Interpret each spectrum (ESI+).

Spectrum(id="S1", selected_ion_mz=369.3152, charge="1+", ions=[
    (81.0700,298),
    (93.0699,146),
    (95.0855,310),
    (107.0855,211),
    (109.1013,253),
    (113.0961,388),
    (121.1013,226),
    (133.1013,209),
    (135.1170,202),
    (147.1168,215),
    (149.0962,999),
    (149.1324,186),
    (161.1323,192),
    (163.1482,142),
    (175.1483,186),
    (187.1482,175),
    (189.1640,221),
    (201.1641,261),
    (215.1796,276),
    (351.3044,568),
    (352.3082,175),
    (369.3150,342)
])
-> The ion is C26H41O+. Class: Steroids and steroid derivatives. Elutes at 307 s.
Peak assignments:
- 81.0700 = C6H9+
- 93.0699 = C7H9+
- 95.0855 = C7H11+
- 107.0855 = C8H11+
- 109.1013 = C8H13+
- 113.0961 = C7H13O+
- 121.1013 = C9H13+
- 133.1013 = C10H13+
- 135.1170 = C10H15+
- 147.1168 = C11H15+
- 149.0962 = C10H13O+
- 149.1324 = C11H17+
- 161.1323 = C12H17+
- 163.1482 = C12H19+
- 175.1483 = C13H19+ loss of C13H22O
- 187.1482 = C14H19+ loss of C12H22O
- 189.1640 = C14H21+ loss of C12H20O
- 201.1641 = C15H21+ loss of C11H20O
- 215.1796 = C16H23+ loss of C10H18O
- 351.3044 = C26H39+ loss of H2O
- 369.3150 = C26H41O+ (precursor)

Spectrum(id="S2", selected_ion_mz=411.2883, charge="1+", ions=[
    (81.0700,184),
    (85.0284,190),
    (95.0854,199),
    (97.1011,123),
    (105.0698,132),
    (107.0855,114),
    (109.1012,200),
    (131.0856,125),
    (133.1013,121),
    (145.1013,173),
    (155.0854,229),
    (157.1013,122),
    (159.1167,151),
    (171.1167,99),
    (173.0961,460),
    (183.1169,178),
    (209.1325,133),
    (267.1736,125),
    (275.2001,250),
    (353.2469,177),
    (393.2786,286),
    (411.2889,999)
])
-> The ion is best explained as C27H39O3+. Elutes at 313 s.
Peak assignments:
- 81.0700 = C6H9+
- 85.0284 = C4H5O2+
- 95.0854 = C7H11+
- 97.1011 = C7H13+
- 105.0698 = C8H9+
- 107.0855 = C8H11+
- 109.1012 = C8H13+
- 131.0856 = C10H11+
- 133.1013 = C10H13+
- 145.1013 = C11H13+
- 155.0854 = C12H11+
- 157.1013 = C12H13+
- 159.1167 = C12H15+
- 171.1167 = C13H15+
- 173.0961 = C12H13O+
- 183.1169 = C14H15+
- 209.1325 = C16H17+
- 267.1736 = C19H23O+ loss of C8H16O2
- 275.2001 = C18H27O2+ loss of C9H12O
- 353.2469 = C24H33O2+ loss of C3H6O
- 393.2786 = C27H37O2+ loss of H2O
- 411.2889 = C27H39O3+ (precursor)

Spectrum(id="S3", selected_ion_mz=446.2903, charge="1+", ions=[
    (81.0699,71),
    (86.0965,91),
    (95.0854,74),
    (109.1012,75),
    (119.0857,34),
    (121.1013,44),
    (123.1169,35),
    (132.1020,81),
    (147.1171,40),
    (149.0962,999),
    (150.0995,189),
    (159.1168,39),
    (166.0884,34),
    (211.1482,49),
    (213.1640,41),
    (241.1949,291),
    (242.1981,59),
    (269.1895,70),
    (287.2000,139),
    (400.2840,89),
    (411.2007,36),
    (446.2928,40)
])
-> The ion is C26H40NO5+. Elutes at 299 s.
Peak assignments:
- 81.0699 = C6H9+
- 86.0965 = C5H12N+
- 95.0854 = C7H11+
- 109.1012 = C8H13+
- 121.1013 = C9H13+
- 132.1020 = C6H14NO2+
- 147.1171 = C11H15+
- 149.0962 = C10H13O+
- 211.1482 = C16H19+
- 213.1640 = C16H21+
- 241.1949 = C18H25+
- 269.1895 = C19H25O+ loss of C7H15NO4
- 287.2000 = C19H27O2+ loss of C7H13NO3
- 400.2840 = C25H38NO3+ loss of CH2O2
- 446.2928 = C26H40NO5+ (precursor)

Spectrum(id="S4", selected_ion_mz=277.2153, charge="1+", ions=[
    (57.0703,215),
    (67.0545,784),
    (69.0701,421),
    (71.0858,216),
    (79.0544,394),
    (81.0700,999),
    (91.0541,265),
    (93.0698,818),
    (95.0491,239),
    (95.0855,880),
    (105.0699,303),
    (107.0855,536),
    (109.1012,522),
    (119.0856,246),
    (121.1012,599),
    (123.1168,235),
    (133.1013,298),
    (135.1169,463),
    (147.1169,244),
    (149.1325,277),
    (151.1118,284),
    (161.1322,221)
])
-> [M+H]+ of FA 18:4, C18H28O2; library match, given at the level the spectrum supports. Double-bond position and branching are not determined. Elutes at 320 s.
Peak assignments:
- 57.0703 = C4H9+
- 67.0545 = C5H7+
- 69.0701 = C5H9+
- 71.0858 = C5H11+
- 79.0544 = C6H7+ loss of C12H22O2
- 81.0700 = C6H9+ loss of C12H20O2
- 91.0541 = C7H7+ loss of C11H22O2
- 93.0698 = C7H9+ loss of C11H20O2
- 95.0491 = C6H7O+ loss of C12H22O
- 95.0855 = C7H11+ loss of C11H18O2
- 105.0699 = C8H9+ loss of C10H20O2
- 107.0855 = C8H11+ loss of C10H18O2
- 109.1012 = C8H13+ loss of C10H16O2
- 119.0856 = C9H11+ loss of C9H18O2
- 121.1012 = C9H13+ loss of C9H16O2
- 123.1168 = C9H15+ loss of C9H14O2
- 133.1013 = C10H13+ loss of C8H16O2
- 135.1169 = C10H15+ loss of C8H14O2
- 147.1169 = C11H15+ loss of C7H14O2
- 149.1325 = C11H17+ loss of C7H12O2
- 151.1118 = C10H15O+ loss of C8H14O
- 161.1322 = C12H17+ loss of C6H12O2

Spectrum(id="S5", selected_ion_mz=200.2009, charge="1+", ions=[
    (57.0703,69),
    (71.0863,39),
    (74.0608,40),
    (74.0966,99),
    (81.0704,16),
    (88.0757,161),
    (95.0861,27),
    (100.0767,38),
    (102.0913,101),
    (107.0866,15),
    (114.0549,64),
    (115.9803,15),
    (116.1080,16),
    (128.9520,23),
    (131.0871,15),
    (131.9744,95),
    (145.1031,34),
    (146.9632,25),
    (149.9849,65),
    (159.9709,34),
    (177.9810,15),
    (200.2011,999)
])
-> Likely formula C12H25NO ([M+H]+, ion C12H26NO+). Elutes at 309 s.
Peak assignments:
- 57.0703 = C4H9+ loss of C8H17NO
- 71.0863 = C5H11+ loss of C7H15NO
- 74.0608 = C3H8NO+ loss of C9H18
- 74.0966 = C4H12N+ loss of C8H14O
- 81.0704 = C6H9+ loss of C6H17NO
- 88.0757 = C4H10NO+ loss of C8H16
- 95.0861 = C7H11+ loss of C5H15NO
- 100.0767 = C5H10NO+ loss of C7H16
- 102.0913 = C5H12NO+ loss of C7H14
- 107.0866 = C8H11+ loss of C4H15NO
- 116.1080 = C6H14NO+ loss of C6H12
- 200.2011 = C12H26NO+ (precursor)

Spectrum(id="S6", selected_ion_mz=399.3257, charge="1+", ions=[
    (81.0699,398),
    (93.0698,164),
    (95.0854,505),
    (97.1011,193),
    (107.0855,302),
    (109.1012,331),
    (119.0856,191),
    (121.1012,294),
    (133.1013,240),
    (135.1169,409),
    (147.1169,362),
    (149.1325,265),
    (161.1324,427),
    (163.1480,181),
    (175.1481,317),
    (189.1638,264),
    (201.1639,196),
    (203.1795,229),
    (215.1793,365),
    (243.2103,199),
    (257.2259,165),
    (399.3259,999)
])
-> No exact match. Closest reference: ChenoDeoxyCholic acid, CC(CCC(=O)O)C1CCC2C3C(O)CC4CC(O)CCC4(C)C3CCC12C ([M+H-2H2O]+ 357.2788), shifted by +42.0470 (+C3H6). That gives C27H43O2+. Elutes at 309 s.
Peak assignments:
- 81.0699 = C6H9+
- 93.0698 = C7H9+
- 95.0854 = C7H11+
- 97.1011 = C7H13+
- 107.0855 = C8H11+
- 109.1012 = C8H13+
- 119.0856 = C9H11+
- 121.1012 = C9H13+
- 133.1013 = C10H13+
- 135.1169 = C10H15+
- 147.1169 = C11H15+
- 149.1325 = C11H17+
- 161.1324 = C12H17+
- 163.1480 = C12H19+
- 175.1481 = C13H19+
- 189.1638 = C14H21+
- 201.1639 = C15H21+ loss of C12H22O2
- 203.1795 = C15H23+ loss of C12H20O2
- 215.1793 = C16H23+ loss of C11H20O2
- 243.2103 = C18H27+ loss of C9H16O2
- 257.2259 = C19H29+ loss of C8H14O2
- 399.3259 = C27H43O2+ (precursor)

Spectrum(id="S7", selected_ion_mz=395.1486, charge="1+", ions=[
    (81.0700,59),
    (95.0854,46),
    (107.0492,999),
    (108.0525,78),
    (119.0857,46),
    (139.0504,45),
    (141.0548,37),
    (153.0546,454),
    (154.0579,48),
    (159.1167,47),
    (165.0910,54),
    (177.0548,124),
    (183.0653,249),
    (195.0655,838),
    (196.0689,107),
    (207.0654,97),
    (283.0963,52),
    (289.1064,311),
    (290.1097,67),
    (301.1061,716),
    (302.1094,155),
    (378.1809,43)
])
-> Likely formula C23H22O6 ([M+H]+, ion C23H23O6+). Class: Diarylheptanoids. Elutes at 297 s.
Peak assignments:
- 81.0700 = C6H9+
- 95.0854 = C7H11+
- 107.0492 = C7H7O+
- 119.0857 = C9H11+
- 153.0546 = C8H9O3+
- 159.1167 = C12H15+
- 165.0910 = C10H13O2+
- 177.0548 = C10H9O3+
- 183.0653 = C9H11O4+
- 195.0655 = C10H11O4+
- 207.0654 = C11H11O4+ loss of C12H12O2
- 283.0963 = C17H15O4+ loss of C6H8O2
- 289.1064 = C16H17O5+ loss of C7H6O
- 301.1061 = C17H17O5+ loss of C6H6O
Ranked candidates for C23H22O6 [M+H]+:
- 0.47 COc1cc(O)c(Cc2ccccc2O)c(O)c1C(=O)CCc1ccc(O)cc1
- 0.53 none of these

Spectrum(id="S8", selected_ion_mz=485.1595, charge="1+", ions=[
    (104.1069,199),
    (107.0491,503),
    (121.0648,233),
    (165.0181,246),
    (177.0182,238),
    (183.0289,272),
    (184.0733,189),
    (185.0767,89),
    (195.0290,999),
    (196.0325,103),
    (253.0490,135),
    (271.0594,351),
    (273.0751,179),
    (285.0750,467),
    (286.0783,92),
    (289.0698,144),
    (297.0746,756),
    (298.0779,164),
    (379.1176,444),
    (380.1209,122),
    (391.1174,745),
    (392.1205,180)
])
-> Likely formula C29H24O7 ([M+H]+, ion C29H25O7+). Elutes at 303 s.
Peak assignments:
- 107.0491 = C7H7O+
- 121.0648 = C8H9O+
- 165.0181 = C8H5O4+
- 177.0182 = C9H5O4+
- 183.0289 = C8H7O5+
- 184.0733 = C9H12O4+•
- 195.0290 = C9H7O5+
- 253.0490 = C15H9O4+
- 271.0594 = C15H11O5+
- 273.0751 = C15H13O5+
- 285.0750 = C16H13O5+
- 289.0698 = C15H13O6+ loss of C14H12O
- 297.0746 = C17H13O5+ loss of C12H12O2
- 379.1176 = C22H19O6+ loss of C7H6O
- 391.1174 = C23H19O6+ loss of C6H6O

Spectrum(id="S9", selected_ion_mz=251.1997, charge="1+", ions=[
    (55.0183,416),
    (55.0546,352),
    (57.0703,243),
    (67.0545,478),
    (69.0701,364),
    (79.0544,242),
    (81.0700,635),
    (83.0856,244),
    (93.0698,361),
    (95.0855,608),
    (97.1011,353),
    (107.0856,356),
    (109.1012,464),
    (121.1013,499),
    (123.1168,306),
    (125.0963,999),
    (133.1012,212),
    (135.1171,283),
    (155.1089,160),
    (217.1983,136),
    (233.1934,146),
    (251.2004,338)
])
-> The ion is C16H27O2+. Elutes at 312 s.
Peak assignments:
- 55.0183 = C3H3O+ loss of C13H24O
- 55.0546 = C4H7+ loss of C12H20O2
- 57.0703 = C4H9+ loss of C12H18O2
- 67.0545 = C5H7+ loss of C11H20O2
- 69.0701 = C5H9+ loss of C11H18O2
- 79.0544 = C6H7+ loss of C10H20O2
- 81.0700 = C6H9+ loss of C10H18O2
- 83.0856 = C6H11+ loss of C10H16O2
- 93.0698 = C7H9+ loss of C9H18O2
- 95.0855 = C7H11+ loss of C9H16O2
- 97.1011 = C7H13+ loss of C9H14O2
- 107.0856 = C8H11+ loss of C8H16O2
- 109.1012 = C8H13+ loss of C8H14O2
- 121.1013 = C9H13+ loss of C7H14O2
- 123.1168 = C9H15+ loss of C7H12O2
- 125.0963 = C8H13O+ loss of C8H14O
- 133.1012 = C10H13+ loss of C6H14O2
- 135.1171 = C10H15+ loss of C6H12O2
- 251.2004 = C16H27O2+ (precursor)

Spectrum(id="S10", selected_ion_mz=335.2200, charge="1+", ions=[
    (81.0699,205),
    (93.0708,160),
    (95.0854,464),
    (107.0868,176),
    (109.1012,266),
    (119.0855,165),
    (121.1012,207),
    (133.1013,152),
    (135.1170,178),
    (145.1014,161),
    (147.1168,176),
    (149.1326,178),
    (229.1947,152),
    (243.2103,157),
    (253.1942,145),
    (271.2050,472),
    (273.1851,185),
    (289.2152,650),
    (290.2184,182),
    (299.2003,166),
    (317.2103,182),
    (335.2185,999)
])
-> C20H30O4, [M+H]+: C1C(O)C2(CCC3C(C)(C(=O)O)CCCC3(C)C2=O)CC1(C)C=C or an isomer (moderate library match). Elutes at 296 s.
Peak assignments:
- 107.0868 = C8H11+
- 109.1012 = C8H13+
- 119.0855 = C9H11+
- 121.1012 = C9H13+
- 133.1013 = C10H13+
- 135.1170 = C10H15+
- 145.1014 = C11H13+ loss of C9H18O4
- 147.1168 = C11H15+ loss of C9H16O4
- 149.1326 = C11H17+ loss of C9H14O4
- 229.1947 = C17H25+ loss of C3H6O4
- 243.2103 = C18H27+ loss of C2H4O4
- 253.1942 = C19H25+ loss of CH6O4
- 271.2050 = C19H27O+ loss of CH2O2 + H2O
- 289.2152 = C19H29O2+ loss of CH2O2
- 299.2003 = C20H27O2+ loss of 2 H2O
- 317.2103 = C20H29O3+ loss of H2O
- 335.2185 = C20H31O4+ (precursor)

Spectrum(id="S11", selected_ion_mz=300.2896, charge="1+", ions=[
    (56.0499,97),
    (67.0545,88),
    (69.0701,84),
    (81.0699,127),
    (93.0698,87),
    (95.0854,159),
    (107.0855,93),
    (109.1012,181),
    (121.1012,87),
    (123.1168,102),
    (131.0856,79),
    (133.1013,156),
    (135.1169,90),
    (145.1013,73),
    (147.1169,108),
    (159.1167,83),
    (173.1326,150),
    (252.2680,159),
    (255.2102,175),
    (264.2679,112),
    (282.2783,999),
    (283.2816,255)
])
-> [M+H]+ of C18H37NO2. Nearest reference: SPB 18:1;O2; the fit is partial. Only the carbons, unsaturation and extra oxygens of the chain are known. Belongs to sphingoid base. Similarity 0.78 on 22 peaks. Elutes at 300 s.
Peak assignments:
- 56.0499 = C3H6N+
- 67.0545 = C5H7+
- 69.0701 = C5H9+
- 81.0699 = C6H9+
- 93.0698 = C7H9+
- 95.0854 = C7H11+
- 107.0855 = C8H11+ loss of C10H27NO2
- 109.1012 = C8H13+ loss of C10H25NO2
- 121.1012 = C9H13+ loss of C9H25NO2
- 123.1168 = C9H15+ loss of C9H23NO2
- 135.1169 = C10H15+ loss of C8H23NO2
- 252.2680 = C17H34N+ loss of CH4O2
- 264.2679 = C18H34N+ loss of 2 H2O
- 282.2783 = C18H36NO+ loss of H2O

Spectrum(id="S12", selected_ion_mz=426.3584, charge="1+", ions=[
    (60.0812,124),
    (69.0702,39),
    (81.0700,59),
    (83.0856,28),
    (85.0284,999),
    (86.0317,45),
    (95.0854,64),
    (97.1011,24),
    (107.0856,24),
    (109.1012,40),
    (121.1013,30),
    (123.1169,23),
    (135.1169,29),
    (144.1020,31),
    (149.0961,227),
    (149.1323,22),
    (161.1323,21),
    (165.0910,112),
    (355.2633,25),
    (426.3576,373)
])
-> Lipid: CAR 18:1 (C25H47NO4, [M+H]+). Elutes at 319 s.
Peak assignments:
- 60.0812 = C3H10N+
- 81.0700 = C6H9+
- 85.0284 = C4H5O2+
- 95.0854 = C7H11+
- 109.1012 = C8H13+
- 149.0961 = C10H13O+
- 165.0910 = C10H13O2+
- 426.3576 = C25H48NO4+ (precursor)

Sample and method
Organism: Mus musculus
Mass spectrometer: Q Exactive
Study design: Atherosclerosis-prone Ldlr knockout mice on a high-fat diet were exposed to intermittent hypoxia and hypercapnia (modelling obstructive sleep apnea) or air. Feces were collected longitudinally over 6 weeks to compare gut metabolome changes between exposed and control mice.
Material: feces
Health: obstructive sleep apnea model
Method: RPLC positive mode Q Exactive
Medium: high-fat diet
Time: age 16 weeks
Treatment: intermittent hypoxia and hypercapnia
Genotype: Ldlr knockout
Project: OSA mice LDLR-KO feces (6 weeks; positive mode)
Keywords: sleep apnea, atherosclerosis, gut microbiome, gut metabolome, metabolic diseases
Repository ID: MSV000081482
